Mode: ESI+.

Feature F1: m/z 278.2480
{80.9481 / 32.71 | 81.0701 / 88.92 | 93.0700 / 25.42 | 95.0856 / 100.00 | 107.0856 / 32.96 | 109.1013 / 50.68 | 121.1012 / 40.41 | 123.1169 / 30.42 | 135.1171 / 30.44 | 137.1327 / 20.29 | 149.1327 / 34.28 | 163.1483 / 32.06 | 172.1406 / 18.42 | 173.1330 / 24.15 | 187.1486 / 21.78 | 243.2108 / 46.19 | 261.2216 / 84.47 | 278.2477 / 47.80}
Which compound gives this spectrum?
The ion is C18H32NO+. It comes off at 551 s.

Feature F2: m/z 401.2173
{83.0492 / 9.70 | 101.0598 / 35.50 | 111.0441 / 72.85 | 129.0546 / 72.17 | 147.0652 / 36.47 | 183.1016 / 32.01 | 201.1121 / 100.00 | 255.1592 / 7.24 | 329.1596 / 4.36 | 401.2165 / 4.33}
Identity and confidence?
The ion is C20H33O8+. Likely class: Carboxylic acids and derivatives. It comes off at 538 s.

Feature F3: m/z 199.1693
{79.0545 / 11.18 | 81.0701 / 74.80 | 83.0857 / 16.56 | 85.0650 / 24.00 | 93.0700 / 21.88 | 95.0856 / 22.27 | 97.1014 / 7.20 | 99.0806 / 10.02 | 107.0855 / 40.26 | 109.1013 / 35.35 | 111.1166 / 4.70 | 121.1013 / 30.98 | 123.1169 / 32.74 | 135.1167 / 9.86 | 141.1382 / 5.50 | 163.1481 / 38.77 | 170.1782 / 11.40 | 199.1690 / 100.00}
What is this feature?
The ion is C12H23O2+. It comes off at 540 s.

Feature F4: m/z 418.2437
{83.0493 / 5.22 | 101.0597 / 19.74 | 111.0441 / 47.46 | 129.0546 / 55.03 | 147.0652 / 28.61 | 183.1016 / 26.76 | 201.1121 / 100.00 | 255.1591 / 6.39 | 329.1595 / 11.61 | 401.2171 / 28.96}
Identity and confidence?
[M+NH4]+ of C20H32O8. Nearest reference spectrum (AA-BD)2 cylic, O=C1CCCCC(=O)OCCCCOC(=O)CCCCC(=O)OCCCCO1; the fit is partial, so an isomer is as likely. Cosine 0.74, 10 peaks. It comes off at 543 s.

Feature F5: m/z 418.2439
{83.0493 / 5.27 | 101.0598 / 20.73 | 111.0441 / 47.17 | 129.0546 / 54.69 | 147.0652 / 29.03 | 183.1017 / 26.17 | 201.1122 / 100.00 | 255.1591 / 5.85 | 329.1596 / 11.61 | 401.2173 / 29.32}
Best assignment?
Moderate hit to (AA-BD)2 cylic, O=C1CCCCC(=O)OCCCCOC(=O)CCCCC(=O)OCCCCO1; C20H32O8 as [M+NH4]+. The formula is firmer than the structure. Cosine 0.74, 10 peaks. It comes off at 548 s.

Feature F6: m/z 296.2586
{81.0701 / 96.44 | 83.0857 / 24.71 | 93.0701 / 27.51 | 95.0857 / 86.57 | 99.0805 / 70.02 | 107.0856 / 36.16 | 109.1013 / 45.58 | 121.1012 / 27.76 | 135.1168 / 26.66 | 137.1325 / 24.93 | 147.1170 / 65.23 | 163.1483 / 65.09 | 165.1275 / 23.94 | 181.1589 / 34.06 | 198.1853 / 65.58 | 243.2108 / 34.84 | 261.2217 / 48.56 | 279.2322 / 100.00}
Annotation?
The ion is C18H34NO2+. It comes off at 551 s.

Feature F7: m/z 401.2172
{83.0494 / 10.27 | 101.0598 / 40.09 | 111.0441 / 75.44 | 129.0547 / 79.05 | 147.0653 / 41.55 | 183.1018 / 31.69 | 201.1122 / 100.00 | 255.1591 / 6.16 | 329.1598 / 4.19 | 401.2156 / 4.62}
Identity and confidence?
The ion is C20H33O8+. Likely class: Carboxylic acids and derivatives. It comes off at 549 s.

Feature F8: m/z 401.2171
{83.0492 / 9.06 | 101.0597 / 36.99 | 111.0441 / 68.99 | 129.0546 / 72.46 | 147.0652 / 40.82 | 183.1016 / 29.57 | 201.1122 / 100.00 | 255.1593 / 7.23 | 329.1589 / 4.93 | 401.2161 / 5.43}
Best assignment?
Peaks explained: 201.1122 C10H17O4+, 147.0652 C6H11O4+, 129.0546 C6H9O3+, 111.0441 C6H7O2+. The ion is C20H33O8+. Likely class: Carboxylic acids and derivatives. It comes off at 544 s.

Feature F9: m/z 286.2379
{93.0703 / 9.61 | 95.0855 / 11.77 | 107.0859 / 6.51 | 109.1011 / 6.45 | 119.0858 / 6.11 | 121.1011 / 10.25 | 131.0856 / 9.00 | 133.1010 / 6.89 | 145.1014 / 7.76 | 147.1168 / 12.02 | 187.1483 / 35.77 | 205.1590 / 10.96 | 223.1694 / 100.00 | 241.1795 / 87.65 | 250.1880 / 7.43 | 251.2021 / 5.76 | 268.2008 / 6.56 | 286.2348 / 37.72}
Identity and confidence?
Main product ions: 241.1795 C14H25O3+, 223.1694 C14H23O2+. The ion is C16H32NO3+. It comes off at 553 s.

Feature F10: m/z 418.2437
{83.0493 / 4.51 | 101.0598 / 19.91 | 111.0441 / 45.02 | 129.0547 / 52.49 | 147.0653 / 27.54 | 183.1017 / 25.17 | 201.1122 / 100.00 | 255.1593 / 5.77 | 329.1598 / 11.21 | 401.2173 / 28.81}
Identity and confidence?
Peaks explained: 401.2173 C20H33O8+, 201.1122 C10H17O4+, 129.0547 C6H9O3+, 111.0441 C6H7O2+. C20H32O8, [M+NH4]+: (AA-BD)2 cylic or an isomer (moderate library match). O=C1CCCCC(=O)OCCCCOC(=O)CCCCC(=O)OCCCCO1. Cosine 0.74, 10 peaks. It comes off at 537 s.

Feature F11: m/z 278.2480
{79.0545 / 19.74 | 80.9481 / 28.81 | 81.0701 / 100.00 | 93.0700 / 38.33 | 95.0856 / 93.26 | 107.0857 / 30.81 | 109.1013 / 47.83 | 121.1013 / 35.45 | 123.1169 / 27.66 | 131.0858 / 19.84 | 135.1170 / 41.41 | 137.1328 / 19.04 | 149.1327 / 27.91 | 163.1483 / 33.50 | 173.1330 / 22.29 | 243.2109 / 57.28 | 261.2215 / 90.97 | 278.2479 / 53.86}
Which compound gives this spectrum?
The ion is C18H32NO+. It comes off at 536 s.

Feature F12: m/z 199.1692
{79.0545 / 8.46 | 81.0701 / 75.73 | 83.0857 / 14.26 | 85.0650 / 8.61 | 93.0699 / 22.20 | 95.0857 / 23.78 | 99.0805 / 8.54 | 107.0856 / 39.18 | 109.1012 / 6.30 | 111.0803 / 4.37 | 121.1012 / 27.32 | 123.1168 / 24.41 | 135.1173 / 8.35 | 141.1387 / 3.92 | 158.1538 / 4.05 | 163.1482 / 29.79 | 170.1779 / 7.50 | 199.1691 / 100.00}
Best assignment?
The ion is C12H23O2+. It comes off at 533 s.

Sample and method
Source given for the study: environmental samples
MS platform: Q Exactive
Study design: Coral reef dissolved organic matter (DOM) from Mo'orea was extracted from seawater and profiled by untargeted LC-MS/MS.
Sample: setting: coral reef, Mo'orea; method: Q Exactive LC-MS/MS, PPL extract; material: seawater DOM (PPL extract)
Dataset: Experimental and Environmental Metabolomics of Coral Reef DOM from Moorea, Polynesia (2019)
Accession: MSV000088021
